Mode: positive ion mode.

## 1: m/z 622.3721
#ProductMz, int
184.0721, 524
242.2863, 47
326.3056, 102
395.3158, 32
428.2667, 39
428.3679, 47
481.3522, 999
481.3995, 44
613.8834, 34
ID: Ion formula C30H57NO10P+; adduct and structure open. Likely class: Glycerophospholipids. tR 174 s.

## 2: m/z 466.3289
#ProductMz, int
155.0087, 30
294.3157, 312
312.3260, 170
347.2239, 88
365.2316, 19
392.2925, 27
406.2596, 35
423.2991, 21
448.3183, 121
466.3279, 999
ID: Main product ions: 312.3260 C20H42NO+, 294.3157 C20H40N+. C23H49NO6P+; most likely C23H48NO6P as [M+H]+. No structure assigned. tR 177 s.

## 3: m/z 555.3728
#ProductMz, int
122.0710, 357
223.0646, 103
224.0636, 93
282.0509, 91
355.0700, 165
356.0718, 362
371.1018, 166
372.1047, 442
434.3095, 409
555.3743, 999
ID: No confident match or formula. tR 178 s.

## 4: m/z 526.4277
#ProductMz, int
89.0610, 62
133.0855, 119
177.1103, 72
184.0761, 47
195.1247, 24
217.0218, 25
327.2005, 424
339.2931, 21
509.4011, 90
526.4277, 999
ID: Precursor ion composition C34H56NO3+; no structure assigned. tR 179 s.

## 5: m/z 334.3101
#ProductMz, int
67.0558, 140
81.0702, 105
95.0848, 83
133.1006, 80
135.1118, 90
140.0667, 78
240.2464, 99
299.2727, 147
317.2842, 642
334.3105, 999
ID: Assigned ions: 317.2842 C22H37O+, 299.2727 C22H35+, 95.0848 C7H11+, 81.0702 C6H9+. Ion formula C22H40NO+; adduct and structure open. tR 201 s.

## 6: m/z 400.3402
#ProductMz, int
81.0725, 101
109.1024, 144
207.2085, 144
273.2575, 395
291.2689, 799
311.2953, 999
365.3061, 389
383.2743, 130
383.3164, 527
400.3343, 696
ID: Fragments: 383.3164 C23H43O4+, 311.2953 C20H39O2+, 291.2689 C20H35O+, 273.2575 C20H33+. Ion formula C23H46NO4+; adduct and structure open. tR 202 s.

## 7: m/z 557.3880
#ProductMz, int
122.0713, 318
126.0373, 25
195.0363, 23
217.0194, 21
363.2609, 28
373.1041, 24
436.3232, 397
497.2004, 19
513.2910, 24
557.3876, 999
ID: Fragments: 126.0373 C6H8NS+, 122.0713 C6H8N3+. C32H53N4O2S+; most likely C32H53N4O2S as [M]+. No structure assigned. tR 212 s.
Structure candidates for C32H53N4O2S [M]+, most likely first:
  CCCCCCCCC=CCCCCCCCCCC(=O)OCCc1sc[n+](Cc2cnc(C)nc2N)c1C (in silico): 0.12
  CCCCCCCCC=CCCCCCCCCCC(=O)Nc1nc(C)ncc1C[n+]1csc(CCO)c1C (in silico): 0.08
  other: 0.80

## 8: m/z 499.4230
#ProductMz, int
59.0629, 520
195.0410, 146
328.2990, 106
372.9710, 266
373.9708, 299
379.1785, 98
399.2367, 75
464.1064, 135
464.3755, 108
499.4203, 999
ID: Unassigned. tR 233 s.

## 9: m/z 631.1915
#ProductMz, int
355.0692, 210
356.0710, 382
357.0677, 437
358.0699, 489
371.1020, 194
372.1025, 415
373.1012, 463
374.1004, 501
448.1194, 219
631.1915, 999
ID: No confident match or formula. tR 238 s.

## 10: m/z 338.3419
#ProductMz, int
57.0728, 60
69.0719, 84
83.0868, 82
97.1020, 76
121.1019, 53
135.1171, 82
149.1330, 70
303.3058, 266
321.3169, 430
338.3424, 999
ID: Fragment formulas: 321.3169 C22H41O+, 303.3058 C22H39+, 149.1330 C11H17+, 135.1171 C10H15+, 121.1019 C9H13+, 97.1020 C7H13+. Ion formula C22H44NO+; adduct and structure open. Likely class: Fatty Acyls. tR 273 s.

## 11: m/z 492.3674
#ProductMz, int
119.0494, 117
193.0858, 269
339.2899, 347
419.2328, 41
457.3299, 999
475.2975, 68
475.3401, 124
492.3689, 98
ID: Fragments: 457.3299 C29H45O4+, 339.2899 C21H39O3+, 193.0858 C11H13O3+. Ion formula probably C29H50NO5+. tR 276 s.

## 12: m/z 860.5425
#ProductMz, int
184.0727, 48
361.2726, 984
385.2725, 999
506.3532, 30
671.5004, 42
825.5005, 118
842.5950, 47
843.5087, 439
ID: Fragments: 361.2726 C23H37O3+, 184.0727 C5H15NO4P+. Ion formula probably C48H79NO10P+. tR 277 s.

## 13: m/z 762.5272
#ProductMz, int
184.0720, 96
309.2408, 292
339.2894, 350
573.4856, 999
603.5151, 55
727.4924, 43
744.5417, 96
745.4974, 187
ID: Level 3: PG 34:3 | C40H73O10P | [M+NH4]+. Only the total of carbons and double bonds is known. tR 292 s.

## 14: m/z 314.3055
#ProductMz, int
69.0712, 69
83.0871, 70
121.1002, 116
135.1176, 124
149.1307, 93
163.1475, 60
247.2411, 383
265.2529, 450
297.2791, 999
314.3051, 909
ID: Assigned ions: 297.2791 C19H37O2+, 265.2529 C18H33O+, 247.2411 C18H31+. Ion formula C19H40NO2+; adduct and structure open. tR 294 s.

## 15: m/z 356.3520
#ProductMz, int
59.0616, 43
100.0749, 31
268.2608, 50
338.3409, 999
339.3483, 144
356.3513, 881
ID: C22H46NO2+; most likely C22H45NO2 as [M+H]+. No structure assigned. tR 296 s.

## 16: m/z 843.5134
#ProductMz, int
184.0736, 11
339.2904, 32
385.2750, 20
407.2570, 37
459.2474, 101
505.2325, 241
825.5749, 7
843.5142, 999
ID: Fragment formulas: 385.2750 C25H37O3+, 339.2904 C21H39O3+. C46H77NaO10P+; most likely C46H77O10P as [M+Na]+. No structure assigned. Likely class: Glycerophospholipids. tR 305 s.

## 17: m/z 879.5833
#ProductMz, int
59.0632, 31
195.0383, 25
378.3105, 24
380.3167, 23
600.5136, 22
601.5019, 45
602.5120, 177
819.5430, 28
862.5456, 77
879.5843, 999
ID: Ion formula C48H84N2O10P+; adduct and structure open. This ion alone may not settle the call. tR 308 s.

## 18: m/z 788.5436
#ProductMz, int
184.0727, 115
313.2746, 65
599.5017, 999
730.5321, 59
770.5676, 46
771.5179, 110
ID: Peaks explained: 771.5179 C42H76O10P+, 599.5017 C39H67O4+, 313.2746 C19H37O3+. phosphatidylglycerol (or its isomer BMP); PG 36:4; C42H75O10P; [M+NH4]+. tR 323 s.

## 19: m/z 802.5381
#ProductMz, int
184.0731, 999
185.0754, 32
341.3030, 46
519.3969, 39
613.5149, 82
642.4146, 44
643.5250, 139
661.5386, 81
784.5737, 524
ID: Assigned ions: 642.4146 C34H61NO8P+, 184.0731 C5H15NO4P+. Lipid: PC 38:8 (C46H76NO8P, [M+H]+). Only the total of carbons and double bonds is known. tR 327 s.

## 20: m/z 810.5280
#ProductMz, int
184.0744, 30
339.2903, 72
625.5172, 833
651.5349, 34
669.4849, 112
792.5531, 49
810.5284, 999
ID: Assigned ions: 669.4849 C38H70O7P+, 651.5349 C43H71O4+, 339.2903 C21H39O3+. Level 3: PS 38:5 | C44H76NO10P | [M+H]+. tR 327 s.

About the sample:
Source: Homo sapiens
Strain: HepG2
Method: positive mode QTOF
Material: cultured liver cells
Data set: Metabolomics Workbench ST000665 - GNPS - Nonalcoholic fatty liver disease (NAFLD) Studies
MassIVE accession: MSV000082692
